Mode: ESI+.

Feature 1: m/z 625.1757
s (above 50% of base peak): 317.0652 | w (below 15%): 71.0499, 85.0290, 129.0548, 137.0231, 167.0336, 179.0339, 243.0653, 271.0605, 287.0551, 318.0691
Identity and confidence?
[M+H]+ of isorhamnetin-3-O-rutinoside (C28H32O16); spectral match. COc1cc(-c2oc3cc(O)cc(O)c3c(=O)c2OC2OC(COC3OC(C)C(O)C(O)C3O)C(O)C(O)C2O)ccc1O Ambiguous: Isorhamnetin 3-O-neohesperidoside (COc1cc(-c2oc3cc(O)cc(O)c3c(=O)c2OC2OC(CO)C(O)C(O)C2OC2OC(C)C(O)C(O)C2O)ccc1O) fits too. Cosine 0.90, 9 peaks. CE 27.5.

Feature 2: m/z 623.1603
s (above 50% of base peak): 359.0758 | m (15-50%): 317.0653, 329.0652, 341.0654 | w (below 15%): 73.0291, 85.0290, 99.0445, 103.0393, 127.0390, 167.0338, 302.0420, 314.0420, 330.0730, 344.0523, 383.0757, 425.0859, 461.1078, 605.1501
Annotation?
C28H31O16+; most likely C28H30O16 as [M+H]+. No structure assigned. Confidence 1.00. CE 27.5.
Structure candidates for C28H30O16 [M+H]+, most likely first: COc1cc(-c2cc(=O)c3c(O)cc(O)c(C4OC(COC(=O)CC(C)(O)CC(=O)O)C(O)C(O)C4O)c3o2)cc(O)c1O (in silico): 14%; none of these: 86%

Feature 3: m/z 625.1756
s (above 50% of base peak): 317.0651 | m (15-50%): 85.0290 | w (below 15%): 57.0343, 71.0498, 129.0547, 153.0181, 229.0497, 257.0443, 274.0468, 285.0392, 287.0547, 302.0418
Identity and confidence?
The ion is C28H33O16+. Class: Flavonoids. Confidence 1.00. CE 27.5.

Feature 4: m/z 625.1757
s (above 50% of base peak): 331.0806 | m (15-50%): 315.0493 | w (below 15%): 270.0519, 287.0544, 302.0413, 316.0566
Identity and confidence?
The ion is C28H33O16+. Class: Flavonoids. Confidence 1.00. CE 27.5.

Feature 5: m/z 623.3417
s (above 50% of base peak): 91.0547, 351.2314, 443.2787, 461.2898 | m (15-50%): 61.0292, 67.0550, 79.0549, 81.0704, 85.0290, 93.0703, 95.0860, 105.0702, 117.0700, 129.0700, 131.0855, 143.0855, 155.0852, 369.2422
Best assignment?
The ion is C33H51O11+. Confidence 0.97. CE 27.5.

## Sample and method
Organism listed for the study: Cyperus rotundus
MS platform: Q Exactive
Project: Reference metabolome of Cyperus rotundus, several tissues, redundant spectra removed
